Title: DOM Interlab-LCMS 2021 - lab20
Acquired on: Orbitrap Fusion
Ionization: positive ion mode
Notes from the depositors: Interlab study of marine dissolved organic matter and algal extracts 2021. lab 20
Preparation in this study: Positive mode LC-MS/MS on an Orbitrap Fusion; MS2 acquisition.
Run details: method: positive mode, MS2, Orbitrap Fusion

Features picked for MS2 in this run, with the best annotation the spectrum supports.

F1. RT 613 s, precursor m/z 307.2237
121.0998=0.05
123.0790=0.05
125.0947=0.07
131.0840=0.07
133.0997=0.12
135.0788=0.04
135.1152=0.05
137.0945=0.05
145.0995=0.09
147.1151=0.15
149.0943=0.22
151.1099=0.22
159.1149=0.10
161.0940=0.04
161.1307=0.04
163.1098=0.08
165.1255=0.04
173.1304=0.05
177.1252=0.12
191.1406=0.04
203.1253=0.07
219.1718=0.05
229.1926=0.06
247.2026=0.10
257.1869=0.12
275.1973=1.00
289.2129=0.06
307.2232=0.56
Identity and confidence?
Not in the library, but it fragments like 8-[3-oxo-2-[(E)-pent-2-enyl]cyclopenten-1-yl]octanoic acid (CCC=CCC1=C(CCCCCCCC(=O)O)CCC1=O) offset by +14.0157 = +CH2. Formula C19H30O3, [M+H]+. Treat the relationship as a lead only.
Assigned peaks: 307.2232 precursor | 289.2129 C19H29O2+ loss of H2O | 275.1973 C18H27O2+ loss of CH4O | 257.1869 C18H25O+ loss of CH6O2 | 247.2026 C17H27O+ loss of C2H4O2 | 219.1718 C15H23O+ loss of C4H8O2 | 191.1406 C13H19O+ loss of C6H12O2 | 177.1252 C12H17O+ loss of C7H14O2 | 173.1304 C13H17+ loss of C6H14O3 | 165.1255 C11H17O+ loss of C8H14O2 | 163.1098 C11H15O+ loss of C8H16O2 | 161.1307 C12H17+ loss of C7H14O3 | 159.1149 C12H15+ loss of C7H16O3 | 151.1099 C10H15O+ loss of C9H16O2 | 149.0943 C10H13O+ loss of C9H18O2 | 147.1151 C11H15+ loss of C8H16O3 | 145.0995 C11H13+ loss of C8H18O3 | 137.0945 C9H13O+ loss of C10H18O2 | 135.1152 C10H15+ loss of C9H16O3 | 135.0788 C9H11O+ loss of C10H20O2 | 133.0997 C10H13+ loss of C9H18O3 | 131.0840 C10H11+ loss of C9H20O3 | 123.0790 C8H11O+ loss of C11H20O2 | 121.0998 C9H13+ loss of C10H18O3

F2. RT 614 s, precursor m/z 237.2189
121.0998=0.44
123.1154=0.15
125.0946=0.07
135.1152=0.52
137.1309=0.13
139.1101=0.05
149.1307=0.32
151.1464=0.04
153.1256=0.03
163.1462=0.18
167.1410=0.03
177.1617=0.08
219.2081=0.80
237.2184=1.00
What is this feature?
Composition C16H29O+; not identified further.
Assigned peaks: 237.2184 precursor | 219.2081 C16H27+ loss of H2O | 177.1617 C13H21+ loss of C3H8O | 163.1462 C12H19+ loss of C4H10O | 153.1256 C10H17O+ loss of C6H12 | 151.1464 C11H19+ loss of C5H10O | 149.1307 C11H17+ loss of C5H12O | 139.1101 C9H15O+ loss of C7H14 | 137.1309 C10H17+ loss of C6H12O | 135.1152 C10H15+ loss of C6H14O | 125.0946 C8H13O+ loss of C8H16 | 123.1154 C9H15+ loss of C7H14O | 121.0998 C9H13+ loss of C7H16O

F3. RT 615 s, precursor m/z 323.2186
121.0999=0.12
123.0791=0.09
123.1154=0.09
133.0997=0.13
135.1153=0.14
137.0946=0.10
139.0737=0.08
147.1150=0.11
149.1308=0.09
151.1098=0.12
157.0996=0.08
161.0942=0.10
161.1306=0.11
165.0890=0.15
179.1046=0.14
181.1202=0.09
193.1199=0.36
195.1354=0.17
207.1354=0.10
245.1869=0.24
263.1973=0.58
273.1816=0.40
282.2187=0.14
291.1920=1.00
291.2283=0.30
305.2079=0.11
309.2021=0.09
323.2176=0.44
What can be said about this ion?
Composition C19H31O4+; not identified further.
Assigned peaks: 323.2176 precursor | 309.2021 C18H29O4+ loss of CH2 | 305.2079 C19H29O3+ loss of H2O | 291.1920 C18H27O3+ loss of CH4O | 273.1816 C18H25O2+ loss of CH6O2 | 263.1973 C17H27O2+ loss of C2H4O2 | 245.1869 C17H25O+ loss of C2H6O3 | 207.1354 C13H19O2+ loss of C6H12O2 | 195.1354 C12H19O2+ loss of C7H12O2 | 193.1199 C12H17O2+ loss of C7H14O2 | 181.1202 C11H17O2+ loss of C8H14O2 | 179.1046 C11H15O2+ loss of C8H16O2 | 165.0890 C10H13O2+ loss of C9H18O2 | 161.1306 C12H17+ loss of C7H14O4 | 161.0942 C11H13O+ loss of C8H18O3 | 157.0996 C12H13+ loss of C7H18O4 | 151.1098 C10H15O+ loss of C9H16O3 | 149.1308 C11H17+ loss of C8H14O4 | 147.1150 C11H15+ loss of C8H16O4 | 139.0737 C8H11O2+ loss of C11H20O2 | 137.0946 C9H13O+ loss of C10H18O3 | 135.1153 C10H15+ loss of C9H16O4 | 133.0997 C10H13+ loss of C9H18O4 | 123.1154 C9H15+ | 123.0791 C8H11O+ | 121.0999 C9H13+

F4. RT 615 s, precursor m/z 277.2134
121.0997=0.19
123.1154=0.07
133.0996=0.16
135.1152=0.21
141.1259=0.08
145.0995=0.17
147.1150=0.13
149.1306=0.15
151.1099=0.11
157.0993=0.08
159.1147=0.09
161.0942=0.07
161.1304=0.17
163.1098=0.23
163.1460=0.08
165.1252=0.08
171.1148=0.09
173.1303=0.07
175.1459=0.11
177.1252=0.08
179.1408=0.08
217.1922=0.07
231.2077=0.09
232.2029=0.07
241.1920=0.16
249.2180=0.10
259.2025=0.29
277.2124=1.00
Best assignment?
Composition C18H29O2+; not identified further.
Assigned peaks: 277.2124 precursor | 259.2025 C18H27O+ loss of H2O | 249.2180 C17H29O+ loss of CO | 241.1920 C18H25+ loss of 2 H2O | 231.2077 C17H27+ loss of CH2O2 | 217.1922 C16H25+ loss of C2H4O2 | 179.1408 C12H19O+ loss of C6H10O | 177.1252 C12H17O+ loss of C6H12O | 175.1459 C13H19+ loss of C5H10O2 | 173.1303 C13H17+ loss of C5H12O2 | 165.1252 C11H17O+ loss of C7H12O | 163.1460 C12H19+ loss of C6H10O2 | 163.1098 C11H15O+ loss of C7H14O | 161.1304 C12H17+ loss of C6H12O2 | 161.0942 C11H13O+ loss of C7H16O | 159.1147 C12H15+ loss of C6H14O2 | 151.1099 C10H15O+ loss of C8H14O | 149.1306 C11H17+ loss of C7H12O2 | 147.1150 C11H15+ loss of C7H14O2 | 145.0995 C11H13+ loss of C7H16O2 | 141.1259 C9H17O+ loss of C9H12O | 135.1152 C10H15+ loss of C8H14O2 | 133.0996 C10H13+ loss of C8H16O2 | 123.1154 C9H15+ loss of C9H14O2 | 121.0997 C9H13+ loss of C9H16O2

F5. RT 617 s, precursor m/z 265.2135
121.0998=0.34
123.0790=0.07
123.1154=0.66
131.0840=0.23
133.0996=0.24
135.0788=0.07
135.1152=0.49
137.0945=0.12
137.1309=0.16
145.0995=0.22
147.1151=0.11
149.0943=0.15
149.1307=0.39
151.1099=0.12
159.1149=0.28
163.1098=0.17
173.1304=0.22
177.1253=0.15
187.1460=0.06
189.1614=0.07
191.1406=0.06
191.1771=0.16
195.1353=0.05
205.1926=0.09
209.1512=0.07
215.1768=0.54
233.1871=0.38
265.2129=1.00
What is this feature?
Composition C17H29O2+; not identified further.
Assigned peaks: 265.2129 precursor | 233.1871 C16H25O+ loss of CH4O | 215.1768 C16H23+ loss of CH6O2 | 209.1512 C13H21O2+ loss of C4H8 | 205.1926 C15H25+ loss of C2H4O2 | 195.1353 C12H19O2+ loss of C5H10 | 191.1771 C14H23+ loss of C3H6O2 | 191.1406 C13H19O+ loss of C4H10O | 189.1614 C14H21+ loss of C3H8O2 | 187.1460 C14H19+ loss of C3H10O2 | 177.1253 C12H17O+ loss of C5H12O | 163.1098 C11H15O+ loss of C6H14O | 151.1099 C10H15O+ loss of C7H14O | 149.1307 C11H17+ loss of C6H12O2 | 149.0943 C10H13O+ loss of C7H16O | 147.1151 C11H15+ loss of C6H14O2 | 145.0995 C11H13+ loss of C6H16O2 | 137.1309 C10H17+ loss of C7H12O2 | 137.0945 C9H13O+ loss of C8H16O | 135.1152 C10H15+ loss of C7H14O2 | 135.0788 C9H11O+ loss of C8H18O | 133.0996 C10H13+ loss of C7H16O2 | 131.0840 C10H11+ loss of C7H18O2 | 123.1154 C9H15+ loss of C8H14O2 | 123.0790 C8H11O+ loss of C9H18O | 121.0998 C9H13+ loss of C8H16O2
